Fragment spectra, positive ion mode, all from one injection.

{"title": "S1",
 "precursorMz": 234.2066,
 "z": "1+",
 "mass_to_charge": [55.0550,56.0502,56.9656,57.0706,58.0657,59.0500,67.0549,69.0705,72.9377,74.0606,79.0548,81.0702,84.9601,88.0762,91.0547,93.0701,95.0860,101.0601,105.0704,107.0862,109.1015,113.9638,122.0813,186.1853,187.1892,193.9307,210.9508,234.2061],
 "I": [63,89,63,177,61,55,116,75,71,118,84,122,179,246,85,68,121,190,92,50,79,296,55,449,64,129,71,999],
 "label": ["C4H7+","C3H6N+","","C4H9+","C3H8N+","C3H7O+","C5H7+","C5H9+","","C3H8NO+","C6H7+","C6H9+","","C4H10NO+","C7H7+","C7H9+","C7H11+","C5H9O2+","C8H9+","C8H11+","C8H13+","","C4H12NO3+","C11H24NO+ (CH4O2 lost)","","","","C12H28NO3+ precursor"]}
Result: The ion is C12H28NO3+. This ion alone may not settle the call. Elutes at 143 s.

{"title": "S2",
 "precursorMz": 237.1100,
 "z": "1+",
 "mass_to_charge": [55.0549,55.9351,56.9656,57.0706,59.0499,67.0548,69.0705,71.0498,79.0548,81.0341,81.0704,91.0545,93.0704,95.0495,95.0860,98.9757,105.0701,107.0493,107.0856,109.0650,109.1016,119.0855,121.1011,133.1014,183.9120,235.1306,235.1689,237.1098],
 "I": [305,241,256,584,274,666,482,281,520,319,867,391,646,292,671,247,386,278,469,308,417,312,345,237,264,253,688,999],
 "label": ["C4H7+","","","C4H9+","C3H7O+","C5H7+","C5H9+","C4H7O+","C6H7+","C5H5O+","C6H9+","C7H7+","C7H9+","C6H7O+","C7H11+","","C8H9+","C7H7O+","C8H11+","C7H9O+","C8H13+","C9H11+","C9H13+","C10H13+","","","","C11H18NaO4+ precursor"]}
Result: The ion is C11H18NaO4+. This ion alone may not settle the call. Elutes at 146 s.

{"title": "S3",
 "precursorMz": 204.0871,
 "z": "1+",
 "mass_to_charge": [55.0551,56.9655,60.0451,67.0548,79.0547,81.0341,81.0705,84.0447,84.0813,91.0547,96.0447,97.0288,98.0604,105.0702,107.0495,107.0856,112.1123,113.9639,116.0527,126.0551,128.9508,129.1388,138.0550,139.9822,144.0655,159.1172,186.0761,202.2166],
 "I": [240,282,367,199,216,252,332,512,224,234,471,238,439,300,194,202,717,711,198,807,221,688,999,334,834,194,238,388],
 "label": ["C4H7+","","C2H6NO+","C5H7+","C6H7+","C5H5O+","C6H9+","C4H6NO+","C5H10N+","C7H7+","C5H6NO+","C5H5O2+","C5H8NO+","","C7H7O+ (CH7NO4 lost)","","","","","C6H8NO2+ (C2H6O3 lost)","","","C7H8NO2+ (CH6O3 lost)","","C6H10NO3+ (C2H4O2 lost)","","C8H12NO4+ (H2O lost)",""]}
Result: The ion is C8H14NO5+. Elutes at 150 s.

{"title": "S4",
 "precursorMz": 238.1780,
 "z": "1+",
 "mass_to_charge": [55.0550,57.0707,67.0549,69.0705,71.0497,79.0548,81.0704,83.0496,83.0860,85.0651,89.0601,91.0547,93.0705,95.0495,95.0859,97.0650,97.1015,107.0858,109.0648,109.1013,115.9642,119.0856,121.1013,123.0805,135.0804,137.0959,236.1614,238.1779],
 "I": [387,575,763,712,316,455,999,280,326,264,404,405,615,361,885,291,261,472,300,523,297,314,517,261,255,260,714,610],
 "label": ["C4H7+","C4H9+","C5H7+","C5H9+","C4H7O+","C6H7+","C6H9+","C5H7O+","C6H11+","C5H9O+","","C7H7+","C7H9+","C6H7O+","C7H11+","C6H9O+","C7H13+","C8H11+","C7H9O+","C8H13+","","C9H11+","C9H13+","C8H11O+","","C9H13O+","","C12H25NNaO2+ precursor"]}
Result: The ion is C12H25NNaO2+. This ion alone may not settle the call. Elutes at 150 s.

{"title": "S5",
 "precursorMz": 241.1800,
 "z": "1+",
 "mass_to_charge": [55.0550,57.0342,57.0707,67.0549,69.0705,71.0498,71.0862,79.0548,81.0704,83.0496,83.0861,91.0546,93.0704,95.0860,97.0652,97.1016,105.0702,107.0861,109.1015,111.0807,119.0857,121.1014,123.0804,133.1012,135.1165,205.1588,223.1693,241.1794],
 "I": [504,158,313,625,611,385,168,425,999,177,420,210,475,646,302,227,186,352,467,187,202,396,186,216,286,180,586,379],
 "label": ["C4H7+","C3H5O+","C4H9+","C5H7+","C5H9+","C4H7O+","C5H11+","C6H7+","C6H9+","C5H7O+","C6H11+","C7H7+","C7H9+","C7H11+","C6H9O+","C7H13+","C8H9+","C8H11+","C8H13+","C7H11O+","C9H11+","C9H13+","C8H11O+","","C10H15+","C14H21O+ (2 H2O lost)","C14H23O2+ (H2O lost)","C14H25O3+ precursor"]}
Result: The ion is C14H25O3+. Elutes at 151 s.

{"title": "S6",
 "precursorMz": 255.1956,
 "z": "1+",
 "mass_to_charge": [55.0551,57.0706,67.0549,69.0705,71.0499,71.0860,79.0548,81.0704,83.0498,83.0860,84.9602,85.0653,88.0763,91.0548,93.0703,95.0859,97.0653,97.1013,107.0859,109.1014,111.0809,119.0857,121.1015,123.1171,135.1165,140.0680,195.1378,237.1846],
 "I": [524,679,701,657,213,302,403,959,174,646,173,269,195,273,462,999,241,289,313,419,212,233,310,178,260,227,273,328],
 "label": ["C4H7+","C4H9+","C5H7+","C5H9+","C4H7O+","C5H11+","C6H7+","C6H9+","C5H7O+","C6H11+","","C5H9O+","","C7H7+","C7H9+","C7H11+","C6H9O+","C7H13+","C8H11+","C8H13+","C7H11O+","C9H11+","C9H13+","C9H15+","C10H15+","","C12H19O2+ (C3H8O lost)","C15H25O2+ (H2O lost)"]}
Result: The ion is C15H27O3+. Elutes at 156 s.

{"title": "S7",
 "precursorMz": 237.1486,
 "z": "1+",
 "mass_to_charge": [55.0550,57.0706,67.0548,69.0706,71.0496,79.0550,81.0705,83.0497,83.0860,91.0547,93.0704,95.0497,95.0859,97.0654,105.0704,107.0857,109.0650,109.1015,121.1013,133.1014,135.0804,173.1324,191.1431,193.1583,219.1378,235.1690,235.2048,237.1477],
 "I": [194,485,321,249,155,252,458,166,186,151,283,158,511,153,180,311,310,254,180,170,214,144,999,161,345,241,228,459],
 "label": ["C4H7+","C4H9+","C5H7+","C5H9+","C4H7O+","C6H7+","C6H9+","C5H7O+","C6H11+","C7H7+","C7H9+","C6H7O+","C7H11+","C6H9O+","C8H9+","C8H11+","C7H9O+","C8H13+","C9H13+","C10H13+","C9H11O+","C13H17+ (CH2O2 + H2O lost)","C13H19O+ (CH2O2 lost)","C13H21O+ (CO2 lost)","C14H19O2+ (H2O lost)","","","C14H21O3+ precursor"]}
Result: The ion is C14H21O3+. Elutes at 161 s.

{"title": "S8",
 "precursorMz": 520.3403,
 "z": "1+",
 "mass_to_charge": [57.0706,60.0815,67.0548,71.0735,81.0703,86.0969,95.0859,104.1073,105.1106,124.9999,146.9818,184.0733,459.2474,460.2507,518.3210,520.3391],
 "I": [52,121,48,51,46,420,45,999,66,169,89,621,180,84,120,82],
 "label": ["C4H9+","C3H10N+","C5H7+","","C6H9+","C5H12N+","C7H11+","C5H14NO+","","C2H6O4P+","","C5H15NO4P+","","","","C26H51NO7P+ precursor"]}
Result: Likely formula C26H50NO7P ([M+H]+, ion C26H51NO7P+). Class: Glycerophospholipids. Elutes at 170 s.

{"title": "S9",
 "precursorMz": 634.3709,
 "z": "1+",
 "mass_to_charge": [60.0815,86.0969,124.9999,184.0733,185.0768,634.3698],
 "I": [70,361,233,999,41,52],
 "label": ["C3H10N+","C5H12N+","C2H6O4P+","C5H15NO4P+","","C31H57NO10P+ precursor"]}
Result: The ion is C31H57NO10P+. Class: Glycerophospholipids. Elutes at 175 s.

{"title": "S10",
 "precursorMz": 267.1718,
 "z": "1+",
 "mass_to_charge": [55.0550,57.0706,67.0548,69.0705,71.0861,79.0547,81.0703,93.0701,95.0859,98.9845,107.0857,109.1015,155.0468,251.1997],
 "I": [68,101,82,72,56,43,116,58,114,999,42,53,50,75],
 "label": ["C4H7+","C4H9+","C5H7+","C5H9+","C5H11+","C6H7+","C6H9+","C7H9+","C7H11+","H4O4P+","C8H11+","C8H13+","C4H12O4P+",""]}
Result: Likely formula C12H27O4P ([M+H]+, ion C12H28O4P+). Elutes at 176 s.
Possible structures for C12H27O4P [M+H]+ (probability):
- Tributyl phosphate, CCCCOP(=O)(OCCCC)OCCCC 0.06
- Triisobutyl phosphate, CC(C)COP(=O)(OCC(C)C)OCC(C)C 0.04
- something else 0.90

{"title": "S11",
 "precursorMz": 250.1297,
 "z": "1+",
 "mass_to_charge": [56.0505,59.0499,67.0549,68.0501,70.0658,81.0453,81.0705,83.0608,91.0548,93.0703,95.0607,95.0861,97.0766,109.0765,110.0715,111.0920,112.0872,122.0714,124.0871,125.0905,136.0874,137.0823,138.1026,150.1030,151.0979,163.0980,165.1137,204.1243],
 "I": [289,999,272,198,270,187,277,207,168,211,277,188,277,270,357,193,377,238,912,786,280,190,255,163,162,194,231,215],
 "label": ["C3H6N+","C3H7O+","C5H7+","C4H6N+","C4H8N+","C4H5N2+","C6H9+","C4H7N2+","C7H7+","C7H9+","C5H7N2+","C7H11+","C5H9N2+","C6H9N2+","C5H8N3+","C6H11N2+","C5H10N3+","C6H8N3+","C6H10N3+","","C7H10N3+","C6H9N4+","C7H12N3+","C8H12N3+","C7H11N4+ (C4H5NO2 lost)","C8H11N4+ (C3H5NO2 lost)","C8H13N4+ (C3H3NO2 lost)","C10H14N5+ (CH2O2 lost)"]}
Result: The ion is C11H16N5O2+. This ion alone may not settle the call. Elutes at 303 s.

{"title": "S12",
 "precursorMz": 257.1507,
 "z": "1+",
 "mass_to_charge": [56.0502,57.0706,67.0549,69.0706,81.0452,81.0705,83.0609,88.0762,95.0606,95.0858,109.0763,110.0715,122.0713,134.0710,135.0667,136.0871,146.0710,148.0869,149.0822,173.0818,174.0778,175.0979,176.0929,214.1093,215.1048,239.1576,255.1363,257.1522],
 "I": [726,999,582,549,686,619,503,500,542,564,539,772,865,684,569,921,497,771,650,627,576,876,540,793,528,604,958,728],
 "label": ["C3H6N+","C4H9+","C5H7+","C5H9+","C4H5N2+","C6H9+","C4H7N2+","","C5H7N2+","C7H11+","C6H9N2+","C5H8N3+","C6H8N3+","C7H8N3+","C6H7N4+","C7H10N3+","C8H8N3+","C8H10N3+","C7H9N4+","C9H9N4+ (C4H8N2 lost)","C8H8N5+ (C5H9N lost)","C9H11N4+ (C4H6N2 lost)","C8H10N5+ (C5H7N lost)","C11H12N5+ (C2H5N lost)","C10H11N6+ (C3H6 lost)","","","C13H17N6+ precursor"]}
Result: The ion is C13H17N6+. This ion alone may not settle the call. Elutes at 316 s.

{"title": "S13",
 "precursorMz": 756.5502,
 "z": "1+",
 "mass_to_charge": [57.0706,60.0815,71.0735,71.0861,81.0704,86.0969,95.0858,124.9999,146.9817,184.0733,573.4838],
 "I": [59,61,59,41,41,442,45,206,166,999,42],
 "label": ["C4H9+","C3H10N+","","C5H11+","C6H9+","C5H12N+","C7H11+","C2H6O4P+","","C5H15NO4P+",""]}
Result: [M+H]+ of PC 34:3, C42H78NO8P. Elutes at 337 s.

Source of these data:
MS platform: Q Exactive
Method: C8 column, positive mode, Q Exactive
Run type: blank
Project: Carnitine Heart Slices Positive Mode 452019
